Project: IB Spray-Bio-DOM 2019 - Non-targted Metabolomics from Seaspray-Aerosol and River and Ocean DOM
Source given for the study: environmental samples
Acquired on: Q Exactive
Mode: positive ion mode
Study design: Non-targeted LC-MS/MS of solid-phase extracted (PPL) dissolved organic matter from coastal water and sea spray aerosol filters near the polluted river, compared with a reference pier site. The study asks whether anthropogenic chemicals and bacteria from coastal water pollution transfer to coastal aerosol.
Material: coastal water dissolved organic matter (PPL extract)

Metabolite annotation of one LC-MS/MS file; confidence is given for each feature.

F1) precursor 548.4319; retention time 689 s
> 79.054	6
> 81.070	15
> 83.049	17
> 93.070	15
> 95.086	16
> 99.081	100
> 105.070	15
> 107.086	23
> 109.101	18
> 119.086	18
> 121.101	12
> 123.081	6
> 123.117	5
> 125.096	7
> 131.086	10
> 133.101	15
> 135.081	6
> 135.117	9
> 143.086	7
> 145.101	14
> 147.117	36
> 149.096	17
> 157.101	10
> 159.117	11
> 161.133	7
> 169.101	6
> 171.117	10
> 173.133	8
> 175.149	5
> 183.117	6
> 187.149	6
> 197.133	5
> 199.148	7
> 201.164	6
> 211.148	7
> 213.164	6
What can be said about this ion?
The ion is best explained as C33H58NO5+.
Peaks:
- 79.054 = C6H7+
- 81.070 = C6H9+
- 83.049 = C5H7O+
- 93.070 = C7H9+
- 95.086 = C7H11+
- 99.081 = C6H11O+
- 105.070 = C8H9+
- 107.086 = C8H11+
- 109.101 = C8H13+
- 119.086 = C9H11+
- 121.101 = C9H13+
- 123.081 = C8H11O+
- 123.117 = C9H15+
- 125.096 = C8H13O+
- 131.086 = C10H11+
- 135.081 = C9H11O+
- 135.117 = C10H15+
- 143.086 = C11H11+
- 145.101 = C11H13+
- 147.117 = C11H15+
- 149.096 = C10H13O+
- 157.101 = C12H13+
- 159.117 = C12H15+
- 161.133 = C12H17+
- 169.101 = C13H13+
- 171.117 = C13H15+
- 173.133 = C13H17+
- 175.149 = C13H19+
- 183.117 = C14H15+
- 187.149 = C14H19+
- 197.133 = C15H17+
- 199.148 = C15H19+
- 201.164 = C15H21+
- 211.148 = C16H19+
- 213.164 = C16H21+

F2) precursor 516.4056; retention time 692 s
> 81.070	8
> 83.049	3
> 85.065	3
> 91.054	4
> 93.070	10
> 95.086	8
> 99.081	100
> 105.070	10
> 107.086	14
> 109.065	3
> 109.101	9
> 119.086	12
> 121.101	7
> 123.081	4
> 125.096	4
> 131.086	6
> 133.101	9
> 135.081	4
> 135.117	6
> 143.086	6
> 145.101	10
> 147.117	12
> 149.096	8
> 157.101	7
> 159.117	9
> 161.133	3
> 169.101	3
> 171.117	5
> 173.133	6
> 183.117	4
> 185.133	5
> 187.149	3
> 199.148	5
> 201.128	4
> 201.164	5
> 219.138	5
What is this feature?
Composition C32H54NO4+; not identified further. Estimated probability 1.00.
Peaks:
- 81.070 = C6H9+
- 93.070 = C7H9+
- 95.086 = C7H11+
- 99.081 = C6H11O+
- 105.070 = C8H9+
- 107.086 = C8H11+
- 109.101 = C8H13+
- 119.086 = C9H11+
- 121.101 = C9H13+
- 123.081 = C8H11O+
- 131.086 = C10H11+
- 135.117 = C10H15+
- 143.086 = C11H11+
- 145.101 = C11H13+
- 147.117 = C11H15+
- 149.096 = C10H13O+
- 157.101 = C12H13+
- 159.117 = C12H15+
- 171.117 = C13H15+
- 173.133 = C13H17+
- 185.133 = C14H17+
- 199.148 = C15H19+
- 201.128 = C14H17O+
- 201.164 = C15H21+
- 219.138 = C14H19O2+

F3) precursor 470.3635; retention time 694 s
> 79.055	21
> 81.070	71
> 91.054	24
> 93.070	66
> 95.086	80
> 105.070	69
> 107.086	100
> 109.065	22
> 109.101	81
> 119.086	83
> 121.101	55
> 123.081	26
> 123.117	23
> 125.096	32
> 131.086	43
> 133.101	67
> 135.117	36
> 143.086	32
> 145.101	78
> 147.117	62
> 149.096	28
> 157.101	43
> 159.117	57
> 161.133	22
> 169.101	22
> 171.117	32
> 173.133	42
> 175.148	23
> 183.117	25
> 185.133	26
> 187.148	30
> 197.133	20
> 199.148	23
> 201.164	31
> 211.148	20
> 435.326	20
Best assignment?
Composition C30H48NO3+; not identified further. Estimated probability 1.00.
Peaks:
- 79.055 = C6H7+
- 81.070 = C6H9+
- 91.054 = C7H7+
- 93.070 = C7H9+
- 95.086 = C7H11+
- 105.070 = C8H9+
- 107.086 = C8H11+
- 109.065 = C7H9O+
- 109.101 = C8H13+
- 119.086 = C9H11+
- 121.101 = C9H13+
- 123.081 = C8H11O+
- 123.117 = C9H15+
- 125.096 = C8H13O+
- 131.086 = C10H11+
- 135.117 = C10H15+
- 143.086 = C11H11+
- 145.101 = C11H13+
- 147.117 = C11H15+
- 149.096 = C10H13O+
- 157.101 = C12H13+
- 159.117 = C12H15+
- 161.133 = C12H17+
- 169.101 = C13H13+
- 171.117 = C13H15+
- 173.133 = C13H17+
- 175.148 = C13H19+
- 183.117 = C14H15+
- 185.133 = C14H17+
- 187.148 = C14H19+
- 197.133 = C15H17+
- 199.148 = C15H19+
- 201.164 = C15H21+
- 211.148 = C16H19+
- 435.326 = C30H43O2+ loss of H2O + NH3

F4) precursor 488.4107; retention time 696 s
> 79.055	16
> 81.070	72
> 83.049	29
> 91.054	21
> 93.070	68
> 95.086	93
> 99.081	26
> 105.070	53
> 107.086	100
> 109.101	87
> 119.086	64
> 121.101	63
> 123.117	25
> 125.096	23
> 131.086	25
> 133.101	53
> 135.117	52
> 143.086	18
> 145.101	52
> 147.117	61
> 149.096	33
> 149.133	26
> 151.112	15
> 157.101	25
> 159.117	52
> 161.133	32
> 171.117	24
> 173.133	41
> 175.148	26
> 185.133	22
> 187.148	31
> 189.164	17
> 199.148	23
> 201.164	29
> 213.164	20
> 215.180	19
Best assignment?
Composition C31H54NO3+; not identified further. Class: Prenol lipids. Estimated probability 0.99.
Peaks:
- 79.055 = C6H7+
- 81.070 = C6H9+
- 83.049 = C5H7O+
- 91.054 = C7H7+
- 93.070 = C7H9+
- 95.086 = C7H11+
- 99.081 = C6H11O+
- 105.070 = C8H9+
- 107.086 = C8H11+
- 109.101 = C8H13+
- 119.086 = C9H11+
- 121.101 = C9H13+
- 123.117 = C9H15+
- 125.096 = C8H13O+
- 131.086 = C10H11+
- 135.117 = C10H15+
- 143.086 = C11H11+
- 145.101 = C11H13+
- 147.117 = C11H15+
- 149.096 = C10H13O+
- 149.133 = C11H17+
- 151.112 = C10H15O+
- 157.101 = C12H13+
- 159.117 = C12H15+
- 161.133 = C12H17+
- 171.117 = C13H15+
- 173.133 = C13H17+
- 175.148 = C13H19+
- 185.133 = C14H17+
- 187.148 = C14H19+
- 189.164 = C14H21+
- 199.148 = C15H19+
- 201.164 = C15H21+
- 213.164 = C16H21+
- 215.180 = C16H23+

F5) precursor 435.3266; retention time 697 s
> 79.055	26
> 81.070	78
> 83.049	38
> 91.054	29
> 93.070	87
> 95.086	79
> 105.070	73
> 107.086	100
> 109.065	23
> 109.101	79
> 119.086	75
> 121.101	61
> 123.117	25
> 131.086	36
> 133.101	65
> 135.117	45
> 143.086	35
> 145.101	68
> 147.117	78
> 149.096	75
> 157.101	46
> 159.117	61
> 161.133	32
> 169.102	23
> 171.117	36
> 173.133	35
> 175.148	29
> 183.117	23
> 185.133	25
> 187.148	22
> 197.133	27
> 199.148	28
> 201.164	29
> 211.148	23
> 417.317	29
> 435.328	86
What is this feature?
Composition C30H43O2+; not identified further. Estimated probability 1.00. Co-elutes with F3, which gives this ion as a fragment: possibly formed in the source.
Peaks:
- 79.055 = C6H7+
- 81.070 = C6H9+
- 83.049 = C5H7O+
- 91.054 = C7H7+
- 93.070 = C7H9+
- 95.086 = C7H11+
- 105.070 = C8H9+
- 107.086 = C8H11+
- 109.065 = C7H9O+
- 109.101 = C8H13+
- 119.086 = C9H11+
- 121.101 = C9H13+
- 123.117 = C9H15+
- 131.086 = C10H11+
- 135.117 = C10H15+
- 143.086 = C11H11+
- 145.101 = C11H13+
- 147.117 = C11H15+
- 149.096 = C10H13O+
- 157.101 = C12H13+
- 159.117 = C12H15+
- 161.133 = C12H17+
- 169.102 = C13H13+
- 171.117 = C13H15+
- 173.133 = C13H17+
- 175.148 = C13H19+
- 183.117 = C14H15+
- 185.133 = C14H17+
- 187.148 = C14H19+
- 197.133 = C15H17+
- 199.148 = C15H19+
- 201.164 = C15H21+
- 211.148 = C16H19+
- 435.328 = precursor

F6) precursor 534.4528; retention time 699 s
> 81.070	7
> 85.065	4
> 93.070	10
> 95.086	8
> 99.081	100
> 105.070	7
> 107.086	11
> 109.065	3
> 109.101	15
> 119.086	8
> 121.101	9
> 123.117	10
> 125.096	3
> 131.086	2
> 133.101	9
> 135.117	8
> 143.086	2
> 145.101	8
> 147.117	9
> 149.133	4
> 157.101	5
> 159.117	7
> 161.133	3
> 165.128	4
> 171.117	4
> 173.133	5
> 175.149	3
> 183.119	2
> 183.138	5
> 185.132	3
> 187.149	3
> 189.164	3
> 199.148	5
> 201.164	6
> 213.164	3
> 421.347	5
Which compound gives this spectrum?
Best ion formula, uncertain: C33H60NO4+. Estimated probability 0.61.
Peaks:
- 81.070 = C6H9+
- 85.065 = C5H9O+
- 93.070 = C7H9+
- 95.086 = C7H11+
- 99.081 = C6H11O+
- 105.070 = C8H9+
- 107.086 = C8H11+
- 109.101 = C8H13+
- 119.086 = C9H11+
- 121.101 = C9H13+
- 123.117 = C9H15+
- 135.117 = C10H15+
- 145.101 = C11H13+
- 147.117 = C11H15+
- 149.133 = C11H17+
- 157.101 = C12H13+
- 159.117 = C12H15+
- 171.117 = C13H15+
- 173.133 = C13H17+
- 183.138 = C11H19O2+
- 199.148 = C15H19+
- 201.164 = C15H21+
- 421.347 = C30H45O+

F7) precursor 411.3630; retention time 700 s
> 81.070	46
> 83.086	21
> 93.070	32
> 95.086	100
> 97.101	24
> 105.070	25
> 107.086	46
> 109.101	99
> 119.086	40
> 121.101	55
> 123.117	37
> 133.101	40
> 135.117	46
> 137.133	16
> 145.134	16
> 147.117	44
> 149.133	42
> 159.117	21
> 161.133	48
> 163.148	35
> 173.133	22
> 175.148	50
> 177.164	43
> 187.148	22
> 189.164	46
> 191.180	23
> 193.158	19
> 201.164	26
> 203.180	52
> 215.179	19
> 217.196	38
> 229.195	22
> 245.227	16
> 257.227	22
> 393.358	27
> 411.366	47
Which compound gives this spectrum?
Level 3: related to the [M+H-H2O]+ ion of Beta-Boswellic acid, CC1CCC2(C)CCC3(C)C(=CCC4C5(C)CCC(O)C(C)(C(=O)O)C5CCC43C)C2C1C, with -CO (-27.9949 Da). That gives C29H47O+. The scaffold is a hypothesis.
Peaks:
- 81.070 = C6H9+
- 83.086 = C6H11+
- 93.070 = C7H9+
- 95.086 = C7H11+
- 105.070 = C8H9+
- 107.086 = C8H11+
- 109.101 = C8H13+
- 119.086 = C9H11+
- 121.101 = C9H13+
- 123.117 = C9H15+
- 135.117 = C10H15+
- 137.133 = C10H17+
- 147.117 = C11H15+
- 149.133 = C11H17+
- 159.117 = C12H15+
- 161.133 = C12H17+
- 163.148 = C12H19+
- 173.133 = C13H17+
- 175.148 = C13H19+
- 177.164 = C13H21+
- 187.148 = C14H19+
- 189.164 = C14H21+
- 191.180 = C14H23+
- 193.158 = C13H21O+
- 201.164 = C15H21+
- 203.180 = C15H23+
- 215.179 = C16H23+
- 217.196 = C16H25+
- 245.227 = C18H29+
- 411.366 = precursor

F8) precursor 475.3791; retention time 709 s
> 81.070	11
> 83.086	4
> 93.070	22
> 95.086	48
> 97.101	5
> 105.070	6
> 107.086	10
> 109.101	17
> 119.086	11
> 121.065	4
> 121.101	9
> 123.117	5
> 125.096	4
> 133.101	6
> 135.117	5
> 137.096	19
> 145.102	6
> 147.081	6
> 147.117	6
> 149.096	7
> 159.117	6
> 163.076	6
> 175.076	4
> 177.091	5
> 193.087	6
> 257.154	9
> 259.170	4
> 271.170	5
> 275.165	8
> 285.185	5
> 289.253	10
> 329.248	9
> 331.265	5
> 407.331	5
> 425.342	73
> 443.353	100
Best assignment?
Composition C30H51O4+; not identified further. Estimated probability 0.99.
Peaks:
- 81.070 = C6H9+
- 83.086 = C6H11+
- 93.070 = C7H9+
- 95.086 = C7H11+
- 97.101 = C7H13+
- 105.070 = C8H9+
- 107.086 = C8H11+
- 109.101 = C8H13+
- 119.086 = C9H11+
- 121.101 = C9H13+
- 123.117 = C9H15+
- 135.117 = C10H15+
- 137.096 = C9H13O+
- 145.102 = C11H13+
- 147.081 = C10H11O+
- 147.117 = C11H15+
- 149.096 = C10H13O+
- 159.117 = C12H15+
- 163.076 = C10H11O2+
- 177.091 = C11H13O2+
- 193.087 = C11H13O3+
- 257.154 = C17H21O2+
- 275.165 = C17H23O3+
- 289.253 = C20H33O+
- 329.248 = C22H33O2+
- 331.265 = C22H35O2+
- 407.331 = C29H43O+ loss of CH8O3
- 425.342 = C29H45O2+ loss of CH6O2
- 443.353 = C29H47O3+ loss of CH4O

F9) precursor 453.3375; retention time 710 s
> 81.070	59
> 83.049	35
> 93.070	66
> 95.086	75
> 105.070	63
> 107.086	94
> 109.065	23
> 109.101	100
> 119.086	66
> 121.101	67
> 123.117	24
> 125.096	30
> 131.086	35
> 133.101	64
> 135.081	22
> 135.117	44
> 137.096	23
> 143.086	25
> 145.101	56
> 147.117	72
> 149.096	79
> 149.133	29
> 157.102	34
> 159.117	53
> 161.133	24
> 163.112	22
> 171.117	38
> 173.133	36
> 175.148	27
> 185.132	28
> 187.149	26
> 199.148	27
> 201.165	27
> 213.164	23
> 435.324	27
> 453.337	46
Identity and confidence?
Composition C30H45O3+; not identified further. Class: Prenol lipids. Estimated probability 0.99.
Peaks:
- 81.070 = C6H9+
- 83.049 = C5H7O+
- 93.070 = C7H9+
- 95.086 = C7H11+
- 105.070 = C8H9+
- 107.086 = C8H11+
- 109.065 = C7H9O+
- 109.101 = C8H13+
- 119.086 = C9H11+
- 121.101 = C9H13+
- 123.117 = C9H15+
- 125.096 = C8H13O+
- 131.086 = C10H11+
- 135.081 = C9H11O+
- 135.117 = C10H15+
- 137.096 = C9H13O+
- 143.086 = C11H11+
- 145.101 = C11H13+
- 147.117 = C11H15+
- 149.096 = C10H13O+
- 149.133 = C11H17+
- 157.102 = C12H13+
- 159.117 = C12H15+
- 161.133 = C12H17+
- 163.112 = C11H15O+
- 171.117 = C13H15+
- 173.133 = C13H17+
- 175.148 = C13H19+
- 185.132 = C14H17+
- 187.149 = C14H19+
- 199.148 = C15H19+
- 201.165 = C15H21+
- 213.164 = C16H21+
- 453.337 = precursor

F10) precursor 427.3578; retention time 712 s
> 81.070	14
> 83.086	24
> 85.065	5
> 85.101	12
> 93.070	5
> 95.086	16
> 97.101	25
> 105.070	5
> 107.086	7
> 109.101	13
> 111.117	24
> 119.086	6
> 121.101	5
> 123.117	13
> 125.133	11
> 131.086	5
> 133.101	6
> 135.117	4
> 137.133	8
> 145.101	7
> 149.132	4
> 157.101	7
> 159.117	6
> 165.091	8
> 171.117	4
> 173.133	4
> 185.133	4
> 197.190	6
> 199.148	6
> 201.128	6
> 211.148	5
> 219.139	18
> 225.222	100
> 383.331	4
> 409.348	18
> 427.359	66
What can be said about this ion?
Composition C29H47O2+; not identified further. Estimated probability 0.98.
Peaks:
- 81.070 = C6H9+
- 83.086 = C6H11+
- 85.065 = C5H9O+
- 85.101 = C6H13+
- 93.070 = C7H9+
- 95.086 = C7H11+
- 97.101 = C7H13+
- 105.070 = C8H9+
- 107.086 = C8H11+
- 109.101 = C8H13+
- 111.117 = C8H15+
- 119.086 = C9H11+
- 121.101 = C9H13+
- 123.117 = C9H15+
- 125.133 = C9H17+
- 131.086 = C10H11+
- 135.117 = C10H15+
- 137.133 = C10H17+
- 145.101 = C11H13+
- 157.101 = C12H13+
- 159.117 = C12H15+
- 165.091 = C10H13O2+
- 173.133 = C13H17+
- 185.133 = C14H17+
- 197.190 = C13H25O+
- 199.148 = C15H19+
- 201.128 = C14H17O+
- 211.148 = C16H19+
- 219.139 = C14H19O2+
- 225.222 = C15H29O+
- 383.331 = C27H43O+ loss of C2H4O
- 409.348 = C29H45O+ loss of H2O
- 427.359 = precursor

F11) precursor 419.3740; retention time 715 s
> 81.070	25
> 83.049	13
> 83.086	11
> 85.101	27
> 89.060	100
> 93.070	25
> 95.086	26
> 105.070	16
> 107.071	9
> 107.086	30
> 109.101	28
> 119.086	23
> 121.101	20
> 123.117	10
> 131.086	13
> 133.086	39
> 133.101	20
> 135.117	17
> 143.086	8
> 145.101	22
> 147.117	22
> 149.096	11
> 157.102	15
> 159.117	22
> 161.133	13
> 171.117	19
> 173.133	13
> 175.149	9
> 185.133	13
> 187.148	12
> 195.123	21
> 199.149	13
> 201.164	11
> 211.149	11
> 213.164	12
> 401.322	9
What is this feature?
Composition C24H51O5+; not identified further. Another ion of the same compound would help confirm this. Estimated probability 0.91.
Peaks:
- 81.070 = C6H9+
- 83.049 = C5H7O+
- 83.086 = C6H11+
- 85.101 = C6H13+
- 93.070 = C7H9+
- 95.086 = C7H11+
- 105.070 = C8H9+
- 107.071 = C4H11O3+
- 107.086 = C8H11+
- 109.101 = C8H13+
- 119.086 = C9H11+
- 121.101 = C9H13+
- 123.117 = C9H15+
- 131.086 = C10H11+
- 135.117 = C10H15+
- 145.101 = C11H13+
- 147.117 = C11H15+
- 149.096 = C10H13O+
- 159.117 = C12H15+
- 161.133 = C12H17+
- 173.133 = C13H17+
- 175.149 = C13H19+
- 187.148 = C14H19+
- 195.123 = C8H19O5+
- 201.164 = C15H21+

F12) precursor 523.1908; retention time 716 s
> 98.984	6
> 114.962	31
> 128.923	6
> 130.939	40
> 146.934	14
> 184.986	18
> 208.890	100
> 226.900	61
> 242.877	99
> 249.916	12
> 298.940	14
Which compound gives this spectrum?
No confident match or formula.
